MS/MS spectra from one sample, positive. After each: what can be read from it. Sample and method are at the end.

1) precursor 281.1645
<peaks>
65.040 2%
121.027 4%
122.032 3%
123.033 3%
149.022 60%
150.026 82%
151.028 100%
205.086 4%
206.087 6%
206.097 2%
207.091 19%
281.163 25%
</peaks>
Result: Not annotated. Elutes at 7.0 min.

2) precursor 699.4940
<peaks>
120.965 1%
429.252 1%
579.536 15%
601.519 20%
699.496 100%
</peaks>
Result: Fragment formulas: 601.519 C37H70NaO4+, 579.536 C35H72NaO4+. Ion C37H73NaO8P+, likely [M+Na]+ of C37H73O8P; structure open. Class: Glycerophospholipids. (p = 0.99). Elutes at 7.6 min.

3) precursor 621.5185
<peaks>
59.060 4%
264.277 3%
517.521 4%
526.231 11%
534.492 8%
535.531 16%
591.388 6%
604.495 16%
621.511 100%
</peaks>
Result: Unassigned. Elutes at 7.1 min.

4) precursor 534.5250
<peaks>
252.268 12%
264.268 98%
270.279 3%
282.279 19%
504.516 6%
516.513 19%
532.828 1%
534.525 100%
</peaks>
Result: Fragment formulas: 516.513 C35H66NO+, 504.516 C34H66NO+, 282.279 C18H36NO+, 264.268 C18H34N+, 252.268 C17H34N+. Ion formula C35H68NO2+; adduct and structure open. Class: Sphingolipids. (p = 1.00). Elutes at 7.1 min.

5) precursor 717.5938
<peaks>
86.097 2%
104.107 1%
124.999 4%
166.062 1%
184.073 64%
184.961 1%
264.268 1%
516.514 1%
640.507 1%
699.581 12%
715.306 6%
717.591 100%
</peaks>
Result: Level 3: SM 35:1;O2 | C40H81N2O6P | [M+H]+. Only the total of carbons and double bonds is known. Elutes at 6.1 min.

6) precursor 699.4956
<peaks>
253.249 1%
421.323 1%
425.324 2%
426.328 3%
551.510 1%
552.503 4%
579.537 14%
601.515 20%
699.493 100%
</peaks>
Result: Ion C37H73NaO8P+, likely [M+Na]+ of C37H73O8P; structure open. Class: Glycerophospholipids. (p = 0.97). Elutes at 8.0 min.

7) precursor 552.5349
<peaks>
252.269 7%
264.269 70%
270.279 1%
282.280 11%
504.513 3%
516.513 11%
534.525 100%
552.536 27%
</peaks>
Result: Fragments: 534.525 C35H68NO2+, 516.513 C35H66NO+, 282.280 C18H36NO+, 264.269 C18H34N+. Cer 18:1;O2/17:0, C35H69NO3, [M+H]+; ceramide by its class-specific fragments. Elutes at 7.0 min.

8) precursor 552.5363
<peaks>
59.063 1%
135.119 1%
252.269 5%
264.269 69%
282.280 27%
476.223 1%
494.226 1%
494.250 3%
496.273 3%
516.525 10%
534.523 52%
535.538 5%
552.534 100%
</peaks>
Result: Level 3: Cer 18:1;O2/17:0 | C35H69NO3 | [M+H]+. Double-bond positions are not determined. Elutes at 7.8 min.

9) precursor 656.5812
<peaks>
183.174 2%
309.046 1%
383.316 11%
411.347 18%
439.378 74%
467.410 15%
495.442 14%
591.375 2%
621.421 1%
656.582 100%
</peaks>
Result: triacylglycerol; TG 36:0; C39H74O6; [M+NH4]+. Only the total of carbons and double bonds is known. Elutes at 8.7 min.

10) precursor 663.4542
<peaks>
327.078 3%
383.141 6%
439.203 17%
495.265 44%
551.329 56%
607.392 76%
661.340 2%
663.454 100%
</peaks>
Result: Peaks explained: 607.392 C38H56O4P+, 551.329 C34H48O4P+, 495.265 C30H40O4P+, 439.203 C26H32O4P+. C42H63O4P, seen as [M+H]+. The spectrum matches Tris(2,4-di-tert-butylphenyl)phosphate, CC(C)(C)c1ccc(OP(=O)(Oc2ccc(C(C)(C)C)cc2C(C)(C)C)Oc2ccc(C(C)(C)C)cc2C(C)(C)C)c(C(C)(C)C)c1 (MSI level 2). No standard was run, so an isomer is possible. Belongs to Organic acids and derivatives > Organic phosphoric acids and derivatives. Elutes at 7.5 min.

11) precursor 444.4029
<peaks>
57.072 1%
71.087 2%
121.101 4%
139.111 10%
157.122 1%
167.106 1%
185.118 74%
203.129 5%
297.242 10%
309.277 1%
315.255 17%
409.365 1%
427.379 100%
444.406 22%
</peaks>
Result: Peaks explained: 427.379 C26H51O4+, 315.255 C18H35O4+, 185.118 C10H17O3+, 139.111 C9H15O+. Ion C26H54NO4+, likely [M+NH4]+ of C26H50O4; structure open. Class: Fatty Acyls. (p = 1.00). Elutes at 5.3 min.
Structure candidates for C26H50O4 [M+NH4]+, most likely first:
  0.30 Dioctyl sebacate, CCCCCCCCOC(=O)CCCCCCCCC(=O)OCCCCCCCC
  0.09 bis (2ethylhexyl) sebacate, CCCCC(CC)COC(=O)CCCCCCCCC(=O)OCC(CC)CCCC
  0.07 bis(6-methylheptyl) decanedioate, CC(C)CCCCCOC(=O)CCCCCCCCC(=O)OCCCCCC(C)C
  0.54 other

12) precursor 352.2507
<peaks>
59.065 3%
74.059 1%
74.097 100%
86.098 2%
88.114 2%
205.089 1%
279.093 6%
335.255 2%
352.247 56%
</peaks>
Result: Ion formula C20H34NO4+; adduct and structure open. (p = 0.97). Elutes at 7.8 min.

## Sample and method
Organism or sample type: Homo sapiens
Run type: standard
Material: lipid standards
Method: reversed-phase LC-MS positive mode QTOF
Dataset: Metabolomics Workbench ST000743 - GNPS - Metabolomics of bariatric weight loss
Keywords: Metabolomics Workbench, ST000743, MS analysis
